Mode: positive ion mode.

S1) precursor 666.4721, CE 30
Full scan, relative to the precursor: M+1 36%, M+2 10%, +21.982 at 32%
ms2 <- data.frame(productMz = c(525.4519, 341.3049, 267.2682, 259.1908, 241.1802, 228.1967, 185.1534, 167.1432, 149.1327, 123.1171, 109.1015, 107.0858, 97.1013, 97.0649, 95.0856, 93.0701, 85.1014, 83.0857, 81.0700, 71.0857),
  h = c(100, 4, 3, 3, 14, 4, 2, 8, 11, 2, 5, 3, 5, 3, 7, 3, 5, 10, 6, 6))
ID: The ion is C34H69NO9P+. tR 193 s.
Annotated peaks: 525.4519: C32H61O5+; 341.3049: C21H41O3+; 241.1802: C14H25O3+; 228.1967: C13H26NO2+; 167.1432: C11H19O+; 149.1327: C11H17+; 109.1015: C8H13+; 97.1013: C7H13+; 95.0856: C7H11+; 85.1014: C6H13+; 83.0857: C6H11+; 81.0700: C6H9+; 71.0857: C5H11+

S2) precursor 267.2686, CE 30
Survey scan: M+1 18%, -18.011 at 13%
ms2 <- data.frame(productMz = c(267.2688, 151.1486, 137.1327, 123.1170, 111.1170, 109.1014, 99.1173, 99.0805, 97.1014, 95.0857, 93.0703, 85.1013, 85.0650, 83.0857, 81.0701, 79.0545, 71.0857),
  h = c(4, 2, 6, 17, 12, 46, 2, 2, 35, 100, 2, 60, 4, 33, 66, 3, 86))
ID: The ion is C18H35O+. tR 197 s.
Annotated peaks: 267.2688: precursor; 137.1327: C10H17+; 123.1170: C9H15+; 111.1170: C8H15+; 109.1014: C8H13+; 97.1014: C7H13+; 95.0857: C7H11+; 85.1013: C6H13+; 83.0857: C6H11+; 81.0701: C6H9+; 71.0857: C5H11+

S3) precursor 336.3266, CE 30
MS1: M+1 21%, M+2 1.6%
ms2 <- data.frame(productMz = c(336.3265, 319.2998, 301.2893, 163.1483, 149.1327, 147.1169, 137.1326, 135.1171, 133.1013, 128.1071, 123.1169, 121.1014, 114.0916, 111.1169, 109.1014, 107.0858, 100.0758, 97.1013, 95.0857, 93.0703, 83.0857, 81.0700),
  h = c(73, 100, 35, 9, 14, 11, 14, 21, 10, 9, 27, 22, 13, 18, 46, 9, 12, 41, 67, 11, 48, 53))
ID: Likely formula C22H41NO ([M+H]+, ion C22H42NO+). tR 198 s.
Annotated peaks: 336.3265: precursor; 319.2998: C22H39O+ loss of NH3; 301.2893: C22H37+ loss of H2O + NH3; 163.1483: C12H19+; 149.1327: C11H17+; 147.1169: C11H15+; 137.1326: C10H17+; 135.1171: C10H15+; 133.1013: C10H13+; 128.1071: C7H14NO+; 123.1169: C9H15+; 114.0916: C6H12NO+; 111.1169: C8H15+; 109.1014: C8H13+; 107.0858: C8H11+; 100.0758: C5H10NO+; 97.1013: C7H13+; 95.0857: C7H11+; 93.0703: C7H9+; 83.0857: C6H11+; 81.0700: C6H9+

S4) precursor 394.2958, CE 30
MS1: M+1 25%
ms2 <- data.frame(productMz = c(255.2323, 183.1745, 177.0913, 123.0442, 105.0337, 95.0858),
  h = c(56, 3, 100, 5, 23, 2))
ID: The ion is C23H40NO4+. Class: Benzene and substituted derivatives. tR 200 s.
Annotated peaks: 255.2323: C16H31O2+; 177.0913: C11H13O2+; 123.0442: C7H7O2+; 105.0337: C7H5O+

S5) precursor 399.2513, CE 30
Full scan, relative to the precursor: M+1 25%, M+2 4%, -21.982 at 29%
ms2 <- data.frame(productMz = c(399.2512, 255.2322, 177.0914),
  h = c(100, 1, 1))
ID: Likely formula C23H36O4 ([M+Na]+, ion C23H36NaO4+). This ion alone may not settle the call. tR 201 s.
Annotated peaks: 399.2512: precursor; 255.2322: C16H31O2+; 177.0914: C11H13O2+

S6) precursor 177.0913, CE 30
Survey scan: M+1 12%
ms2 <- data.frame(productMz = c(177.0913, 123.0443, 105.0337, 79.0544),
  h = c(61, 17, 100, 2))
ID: The ion is C11H13O2+. tR 202 s.
Annotated peaks: 177.0913: precursor; 123.0443: C7H7O2+ loss of C4H6; 105.0337: C7H5O+ loss of C4H8O

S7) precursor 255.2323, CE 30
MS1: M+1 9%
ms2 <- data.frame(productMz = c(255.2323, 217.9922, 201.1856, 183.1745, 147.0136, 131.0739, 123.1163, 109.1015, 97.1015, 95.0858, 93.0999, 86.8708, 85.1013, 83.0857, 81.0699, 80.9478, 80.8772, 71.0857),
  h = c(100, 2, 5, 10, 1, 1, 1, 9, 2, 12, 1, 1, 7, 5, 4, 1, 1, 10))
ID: The ion is C16H31O2+. Co-elutes with S4, which gives this ion as a fragment: possibly formed in the source. tR 202 s.
Annotated peaks: 255.2323: precursor; 201.1856: C12H25O2+ loss of C4H6; 183.1745: C12H23O+ loss of C4H8O; 123.1163: C9H15+; 109.1015: C8H13+; 97.1015: C7H13+; 95.0858: C7H11+; 85.1013: C6H13+; 83.0857: C6H11+; 81.0699: C6H9+; 71.0857: C5H11+

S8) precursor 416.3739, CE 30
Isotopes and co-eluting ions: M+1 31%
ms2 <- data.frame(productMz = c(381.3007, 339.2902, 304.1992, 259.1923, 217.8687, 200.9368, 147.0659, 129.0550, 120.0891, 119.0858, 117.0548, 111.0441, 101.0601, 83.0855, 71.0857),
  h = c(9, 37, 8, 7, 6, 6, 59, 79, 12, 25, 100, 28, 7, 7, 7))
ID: The ion is C24H50NO4+. tR 208 s.
Annotated peaks: 339.2902: C21H39O3+ loss of C3H11NO; 147.0659: C6H11O4+; 129.0550: C6H9O3+; 119.0858: C9H11+; 117.0548: C5H9O3+; 111.0441: C6H7O2+; 101.0601: C5H9O2+; 83.0855: C6H11+; 71.0857: C5H11+

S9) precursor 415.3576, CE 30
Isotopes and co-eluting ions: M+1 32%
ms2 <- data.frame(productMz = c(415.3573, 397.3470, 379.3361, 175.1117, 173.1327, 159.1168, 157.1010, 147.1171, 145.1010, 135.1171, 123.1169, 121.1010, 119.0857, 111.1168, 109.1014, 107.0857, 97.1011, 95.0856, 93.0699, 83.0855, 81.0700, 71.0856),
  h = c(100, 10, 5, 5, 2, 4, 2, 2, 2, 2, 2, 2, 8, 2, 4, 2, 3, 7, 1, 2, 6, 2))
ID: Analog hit: cholestan-6-oxo-3,5-diol (LMST01010126) | CC(C)CCCC(C)C1CCC2C3CC(=O)C4(O)CC(O)CCC4(C)C3CCC12C | [M+H-H2O]+ | delta +14.0157 | +CH2. That gives C28H47O2+. Reads as one more CH2 (methylated form or homolog). The scaffold is a hypothesis. tR 212 s.
Annotated peaks: 415.3573: precursor; 397.3470: C28H45O+ loss of H2O; 379.3361: C28H43+ loss of 2 H2O; 175.1117: C12H15O+; 173.1327: C13H17+; 159.1168: C12H15+; 157.1010: C12H13+; 147.1171: C11H15+; 145.1010: C11H13+; 135.1171: C10H15+; 123.1169: C9H15+; 119.0857: C9H11+; 111.1168: C8H15+; 109.1014: C8H13+; 107.0857: C8H11+; 97.1011: C7H13+; 95.0856: C7H11+; 93.0699: C7H9+; 83.0855: C6H11+; 81.0700: C6H9+; 71.0856: C5H11+

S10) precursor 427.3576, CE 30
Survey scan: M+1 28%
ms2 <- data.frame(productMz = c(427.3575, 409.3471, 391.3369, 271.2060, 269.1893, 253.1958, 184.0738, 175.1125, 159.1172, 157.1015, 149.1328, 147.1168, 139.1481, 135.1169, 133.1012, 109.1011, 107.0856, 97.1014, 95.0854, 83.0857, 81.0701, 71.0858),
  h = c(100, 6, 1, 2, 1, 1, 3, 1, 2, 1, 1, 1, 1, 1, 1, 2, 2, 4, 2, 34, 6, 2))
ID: The ion is C29H47O2+. tR 215 s.
Annotated peaks: 427.3575: precursor; 409.3471: C29H45O+ loss of H2O; 271.2060: C19H27O+; 159.1172: C12H15+; 109.1011: C8H13+; 107.0856: C8H11+; 97.1014: C7H13+; 95.0854: C7H11+; 83.0857: C6H11+; 81.0701: C6H9+; 71.0858: C5H11+

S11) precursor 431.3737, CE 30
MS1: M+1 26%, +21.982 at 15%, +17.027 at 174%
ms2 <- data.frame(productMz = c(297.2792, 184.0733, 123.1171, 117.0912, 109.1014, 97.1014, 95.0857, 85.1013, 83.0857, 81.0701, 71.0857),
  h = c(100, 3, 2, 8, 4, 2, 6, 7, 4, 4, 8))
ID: Likely formula C25H50O5 ([M+H]+, ion C25H51O5+). tR 216 s.
Annotated peaks: 297.2792: C19H37O2+; 117.0912: C6H13O2+; 109.1014: C8H13+; 95.0857: C7H11+; 85.1013: C6H13+; 83.0857: C6H11+; 71.0857: C5H11+
Ranked candidates for C25H50O5 [M+H]+: CCCCCCCCCCCCCCCC(=O)OCC(C)OCC(C)OCC(C)O (in silico), p=0.14; CCCCCCCCCCCCCCCC(=O)OC(C)COC(C)COC(C)CO, p=0.08; other, p=0.78

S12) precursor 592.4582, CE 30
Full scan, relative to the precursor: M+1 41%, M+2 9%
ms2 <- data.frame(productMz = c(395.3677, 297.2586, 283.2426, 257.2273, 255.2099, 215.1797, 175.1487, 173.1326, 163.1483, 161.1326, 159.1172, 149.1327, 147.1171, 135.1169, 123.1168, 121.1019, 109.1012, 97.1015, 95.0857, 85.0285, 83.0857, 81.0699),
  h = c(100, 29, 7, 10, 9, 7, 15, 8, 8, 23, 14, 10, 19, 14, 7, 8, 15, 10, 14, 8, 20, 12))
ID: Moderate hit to Stigmasterol glucoside, C12(C)CCC(OC3OC(CO)C(O)C(O)C3O)CC1=CCC1C2CCC2(C)C(C(C)C=CC(CC)C(C)C)CCC12; C35H58O6 as [M+NH4]+. The formula is firmer than the structure. tR 217 s.
Annotated peaks: 395.3677: C29H47+; 297.2586: C22H33+; 283.2426: C21H31+; 257.2273: C19H29+; 215.1797: C16H23+; 173.1326: C13H17+; 163.1483: C12H19+; 161.1326: C12H17+; 159.1172: C12H15+; 149.1327: C11H17+; 147.1171: C11H15+; 135.1169: C10H15+; 123.1168: C9H15+; 109.1012: C8H13+

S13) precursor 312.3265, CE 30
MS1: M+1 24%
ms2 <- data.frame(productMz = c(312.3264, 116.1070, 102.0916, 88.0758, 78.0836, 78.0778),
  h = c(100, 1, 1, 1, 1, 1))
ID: Likely formula C20H41NO ([M+H]+, ion C20H42NO+). tR 218 s.
Annotated peaks: 312.3264: precursor; 116.1070: C6H14NO+; 102.0916: C5H12NO+; 88.0758: C4H10NO+

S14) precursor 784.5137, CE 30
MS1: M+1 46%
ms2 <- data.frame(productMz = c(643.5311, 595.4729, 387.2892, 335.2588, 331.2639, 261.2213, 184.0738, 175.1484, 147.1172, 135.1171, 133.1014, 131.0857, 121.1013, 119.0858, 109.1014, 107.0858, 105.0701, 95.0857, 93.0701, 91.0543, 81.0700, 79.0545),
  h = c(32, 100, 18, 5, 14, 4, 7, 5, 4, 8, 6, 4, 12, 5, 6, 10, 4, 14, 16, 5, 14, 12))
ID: PG 36:6, C42H71O10P, [M+NH4]+; phosphatidylglycerol (or its isomer BMP) by its class-specific fragments. Only the total of carbons and double bonds is known. tR 218 s.
Annotated peaks: 643.5311: C41H71O5+; 595.4729: C39H63O4+; 387.2892: C25H39O3+; 335.2588: C21H35O3+; 331.2639: C22H35O2+; 175.1484: C13H19+; 135.1171: C10H15+; 133.1014: C10H13+; 131.0857: C10H11+; 119.0858: C9H11+; 109.1014: C8H13+; 107.0858: C8H11+; 105.0701: C8H9+; 95.0857: C7H11+; 93.0701: C7H9+; 91.0543: C7H7+; 81.0700: C6H9+; 79.0545: C6H7+

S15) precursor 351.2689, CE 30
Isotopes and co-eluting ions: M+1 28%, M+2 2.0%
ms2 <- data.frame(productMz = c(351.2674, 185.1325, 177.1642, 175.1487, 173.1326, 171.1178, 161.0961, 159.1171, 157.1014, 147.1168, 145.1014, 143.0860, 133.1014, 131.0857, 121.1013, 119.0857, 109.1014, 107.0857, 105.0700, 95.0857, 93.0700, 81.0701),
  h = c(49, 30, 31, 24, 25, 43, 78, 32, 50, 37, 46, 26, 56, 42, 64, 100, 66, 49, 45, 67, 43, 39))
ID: The ion is C25H35O+. tR 218 s.
Annotated peaks: 351.2674: precursor; 185.1325: C14H17+; 177.1642: C13H21+; 175.1487: C13H19+; 173.1326: C13H17+; 171.1178: C13H15+; 161.0961: C11H13O+; 159.1171: C12H15+; 157.1014: C12H13+; 147.1168: C11H15+; 145.1014: C11H13+; 143.0860: C11H11+; 133.1014: C10H13+; 131.0857: C10H11+; 119.0857: C9H11+; 109.1014: C8H13+; 107.0857: C8H11+; 105.0700: C8H9+; 95.0857: C7H11+; 93.0700: C7H9+; 81.0701: C6H9+

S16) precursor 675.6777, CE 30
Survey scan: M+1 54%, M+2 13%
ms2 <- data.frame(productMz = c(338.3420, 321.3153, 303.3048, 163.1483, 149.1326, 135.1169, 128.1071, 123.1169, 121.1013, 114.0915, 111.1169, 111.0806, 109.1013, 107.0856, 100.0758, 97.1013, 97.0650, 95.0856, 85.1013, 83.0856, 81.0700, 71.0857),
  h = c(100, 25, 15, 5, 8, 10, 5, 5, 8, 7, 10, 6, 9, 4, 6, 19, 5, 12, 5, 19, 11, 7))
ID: The ion is C44H87N2O2+. tR 220 s.
Annotated peaks: 338.3420: C22H44NO+; 321.3153: C22H41O+; 303.3048: C22H39+; 163.1483: C12H19+; 149.1326: C11H17+; 135.1169: C10H15+; 128.1071: C7H14NO+; 123.1169: C9H15+; 114.0915: C6H12NO+; 111.1169: C8H15+; 111.0806: C7H11O+; 109.1013: C8H13+; 107.0856: C8H11+; 100.0758: C5H10NO+; 97.1013: C7H13+; 97.0650: C6H9O+; 95.0856: C7H11+; 85.1013: C6H13+; 83.0856: C6H11+; 81.0700: C6H9+; 71.0857: C5H11+

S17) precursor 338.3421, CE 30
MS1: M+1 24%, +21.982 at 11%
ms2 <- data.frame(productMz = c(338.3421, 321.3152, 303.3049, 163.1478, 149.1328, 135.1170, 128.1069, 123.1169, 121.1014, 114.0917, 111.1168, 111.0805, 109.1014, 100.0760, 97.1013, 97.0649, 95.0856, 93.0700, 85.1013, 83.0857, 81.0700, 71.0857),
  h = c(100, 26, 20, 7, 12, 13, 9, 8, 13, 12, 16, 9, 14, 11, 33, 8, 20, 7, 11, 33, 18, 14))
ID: The ion is C22H44NO+. Possibly formed in the source. tR 222 s.
Annotated peaks: 338.3421: precursor; 321.3152: C22H41O+ loss of NH3; 303.3049: C22H39+ loss of H2O + NH3; 163.1478: C12H19+; 149.1328: C11H17+; 135.1170: C10H15+; 128.1069: C7H14NO+; 123.1169: C9H15+; 114.0917: C6H12NO+; 111.1168: C8H15+; 111.0805: C7H11O+; 109.1014: C8H13+; 100.0760: C5H10NO+; 97.1013: C7H13+; 97.0649: C6H9O+; 95.0856: C7H11+; 93.0700: C7H9+; 85.1013: C6H13+; 83.0857: C6H11+; 81.0700: C6H9+; 71.0857: C5H11+

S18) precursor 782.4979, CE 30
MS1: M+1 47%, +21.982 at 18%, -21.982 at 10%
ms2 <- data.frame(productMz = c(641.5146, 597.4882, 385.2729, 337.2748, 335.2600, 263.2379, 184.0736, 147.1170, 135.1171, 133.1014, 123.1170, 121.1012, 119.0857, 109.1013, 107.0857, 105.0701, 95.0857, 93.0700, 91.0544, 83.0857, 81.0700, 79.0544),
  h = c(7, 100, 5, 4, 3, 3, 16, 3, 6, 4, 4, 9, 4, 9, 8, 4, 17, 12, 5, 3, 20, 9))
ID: [M+H]+ of PS 36:5, C42H72NO10P (rule-based lipid annotation). tR 229 s.
Annotated peaks: 641.5146: C41H69O5+; 597.4882: C39H65O4+; 385.2729: C18H42O6P+; 135.1171: C10H15+; 133.1014: C10H13+; 109.1013: C8H13+; 107.0857: C8H11+; 105.0701: C8H9+; 95.0857: C7H11+; 93.0700: C7H9+; 91.0544: C7H7+; 81.0700: C6H9+; 79.0544: C6H7+

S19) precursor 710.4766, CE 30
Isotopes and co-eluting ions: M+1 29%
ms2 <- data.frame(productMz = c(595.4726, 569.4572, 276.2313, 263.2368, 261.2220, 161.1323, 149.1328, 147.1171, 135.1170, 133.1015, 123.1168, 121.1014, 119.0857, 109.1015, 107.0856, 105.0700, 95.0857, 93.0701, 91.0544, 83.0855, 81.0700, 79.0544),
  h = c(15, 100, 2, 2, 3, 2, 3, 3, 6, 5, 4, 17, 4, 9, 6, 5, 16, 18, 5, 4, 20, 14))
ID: PE 34:5, C39H68NO8P, [M+H]+; phosphatidylethanolamine by its class-specific fragments. Sum composition; the individual chains are not resolved. tR 237 s.
Annotated peaks: 595.4726: C35H66NO4P+•; 569.4572: C37H61O4+; 135.1170: C10H15+; 133.1015: C10H13+; 123.1168: C9H15+; 119.0857: C9H11+; 109.1015: C8H13+; 107.0856: C8H11+; 105.0700: C8H9+; 95.0857: C7H11+; 93.0701: C7H9+; 91.0544: C7H7+; 81.0700: C6H9+; 79.0544: C6H7+

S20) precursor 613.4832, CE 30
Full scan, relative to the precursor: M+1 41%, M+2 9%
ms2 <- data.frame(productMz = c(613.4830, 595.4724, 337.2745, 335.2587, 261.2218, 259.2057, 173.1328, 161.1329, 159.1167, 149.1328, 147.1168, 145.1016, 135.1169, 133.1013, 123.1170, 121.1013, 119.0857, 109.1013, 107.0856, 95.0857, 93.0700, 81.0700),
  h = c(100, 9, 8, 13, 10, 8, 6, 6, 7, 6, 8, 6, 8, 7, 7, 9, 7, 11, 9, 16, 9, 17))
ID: The ion is C39H65O5+. Class: Glycerolipids. tR 237 s.
Annotated peaks: 613.4830: precursor; 595.4724: C39H63O4+ loss of H2O; 337.2745: C21H37O3+; 335.2587: C21H35O3+; 261.2218: C18H29O+; 259.2057: C18H27O+; 173.1328: C13H17+; 161.1329: C12H17+; 159.1167: C12H15+; 149.1328: C11H17+; 147.1168: C11H15+; 145.1016: C11H13+; 135.1169: C10H15+; 133.1013: C10H13+; 123.1170: C9H15+; 119.0857: C9H11+; 109.1013: C8H13+; 107.0856: C8H11+; 95.0857: C7H11+; 93.0700: C7H9+; 81.0700: C6H9+

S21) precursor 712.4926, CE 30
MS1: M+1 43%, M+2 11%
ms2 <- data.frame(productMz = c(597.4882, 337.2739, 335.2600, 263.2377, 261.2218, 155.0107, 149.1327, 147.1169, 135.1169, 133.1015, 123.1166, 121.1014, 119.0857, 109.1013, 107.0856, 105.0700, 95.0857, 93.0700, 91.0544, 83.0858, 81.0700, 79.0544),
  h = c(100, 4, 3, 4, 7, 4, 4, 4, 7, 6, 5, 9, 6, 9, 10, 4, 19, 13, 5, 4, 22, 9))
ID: The ion is C39H71NO8P+. tR 248 s.
Annotated peaks: 337.2739: C21H37O3+; 261.2218: C18H29O+; 155.0107: C3H8O5P+; 135.1169: C10H15+; 133.1015: C10H13+; 123.1166: C9H15+; 119.0857: C9H11+; 109.1013: C8H13+; 107.0856: C8H11+; 105.0700: C8H9+; 95.0857: C7H11+; 93.0700: C7H9+; 91.0544: C7H7+; 83.0858: C6H11+; 81.0700: C6H9+; 79.0544: C6H7+

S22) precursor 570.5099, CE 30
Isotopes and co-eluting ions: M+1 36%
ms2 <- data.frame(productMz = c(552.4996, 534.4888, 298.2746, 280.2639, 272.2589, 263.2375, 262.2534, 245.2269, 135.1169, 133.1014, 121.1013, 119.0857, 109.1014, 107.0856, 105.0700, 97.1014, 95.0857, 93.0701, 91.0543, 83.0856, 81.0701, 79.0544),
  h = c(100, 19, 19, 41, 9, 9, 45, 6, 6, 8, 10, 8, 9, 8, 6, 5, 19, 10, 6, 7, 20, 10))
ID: The ion is C34H68NO5+. tR 252 s.
Annotated peaks: 552.4996: C34H66NO4+ loss of H2O; 534.4888: C34H64NO3+ loss of 2 H2O; 298.2746: C18H36NO2+; 280.2639: C18H34NO+; 272.2589: C16H34NO2+; 263.2375: C18H31O+; 262.2534: C18H32N+; 245.2269: C18H29+; 135.1169: C10H15+; 133.1014: C10H13+; 119.0857: C9H11+; 109.1014: C8H13+; 107.0856: C8H11+; 105.0700: C8H9+; 97.1014: C7H13+; 95.0857: C7H11+; 93.0701: C7H9+; 91.0543: C7H7+; 83.0856: C6H11+; 81.0701: C6H9+; 79.0544: C6H7+

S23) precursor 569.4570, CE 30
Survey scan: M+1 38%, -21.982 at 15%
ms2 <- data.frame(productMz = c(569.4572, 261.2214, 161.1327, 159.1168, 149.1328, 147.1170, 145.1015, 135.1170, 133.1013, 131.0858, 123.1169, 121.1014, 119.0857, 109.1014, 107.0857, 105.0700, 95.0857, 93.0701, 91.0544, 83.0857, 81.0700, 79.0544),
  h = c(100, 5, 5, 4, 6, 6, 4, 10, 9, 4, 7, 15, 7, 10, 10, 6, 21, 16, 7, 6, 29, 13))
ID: The ion is C37H61O4+. tR 252 s.
Annotated peaks: 569.4572: precursor; 261.2214: C18H29O+; 161.1327: C12H17+; 159.1168: C12H15+; 149.1328: C11H17+; 147.1170: C11H15+; 145.1015: C11H13+; 135.1170: C10H15+; 133.1013: C10H13+; 131.0858: C10H11+; 123.1169: C9H15+; 119.0857: C9H11+; 109.1014: C8H13+; 107.0857: C8H11+; 105.0700: C8H9+; 95.0857: C7H11+; 93.0701: C7H9+; 91.0544: C7H7+; 83.0857: C6H11+; 81.0700: C6H9+; 79.0544: C6H7+

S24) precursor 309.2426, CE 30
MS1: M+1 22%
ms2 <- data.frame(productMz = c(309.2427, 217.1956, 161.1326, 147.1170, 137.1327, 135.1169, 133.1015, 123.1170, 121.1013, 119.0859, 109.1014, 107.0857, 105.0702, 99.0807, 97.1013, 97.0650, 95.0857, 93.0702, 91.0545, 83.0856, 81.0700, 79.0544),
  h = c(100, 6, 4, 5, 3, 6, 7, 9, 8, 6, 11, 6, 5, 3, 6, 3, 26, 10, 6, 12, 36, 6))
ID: The ion is C19H33O3+. tR 253 s.
Annotated peaks: 309.2427: precursor; 217.1956: C16H25+ loss of C3H8O3; 161.1326: C12H17+; 147.1170: C11H15+; 137.1327: C10H17+; 135.1169: C10H15+; 133.1015: C10H13+; 123.1170: C9H15+; 119.0859: C9H11+; 109.1014: C8H13+; 107.0857: C8H11+; 105.0702: C8H9+; 99.0807: C6H11O+; 97.1013: C7H13+; 97.0650: C6H9O+; 95.0857: C7H11+; 93.0702: C7H9+; 91.0545: C7H7+; 83.0856: C6H11+; 81.0700: C6H9+; 79.0544: C6H7+

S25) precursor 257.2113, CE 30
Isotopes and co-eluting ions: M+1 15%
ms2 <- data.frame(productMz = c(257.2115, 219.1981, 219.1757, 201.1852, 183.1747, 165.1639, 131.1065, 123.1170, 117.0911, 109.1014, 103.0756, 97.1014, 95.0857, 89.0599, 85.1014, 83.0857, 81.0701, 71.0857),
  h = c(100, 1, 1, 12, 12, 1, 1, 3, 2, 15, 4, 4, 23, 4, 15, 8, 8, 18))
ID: The ion is C15H29O3+. tR 254 s.
Annotated peaks: 257.2115: precursor; 201.1852: C12H25O2+ loss of C3H4O; 183.1747: C12H23O+ loss of C3H6O2; 165.1639: C12H21+ loss of C3H8O3; 123.1170: C9H15+; 117.0911: C6H13O2+; 109.1014: C8H13+; 103.0756: C5H11O2+; 97.1014: C7H13+; 95.0857: C7H11+; 85.1014: C6H13+; 83.0857: C6H11+; 81.0701: C6H9+; 71.0857: C5H11+

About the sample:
Species: Arabidopsis thaliana
Mass spectrometer: Thermo Q Exactive HF hybrid Orbitrap
Material: plant tissue
Method: lipidomics, CSH C18, positive mode
Study: Arabidopsis Nit1 knockout metabolomics
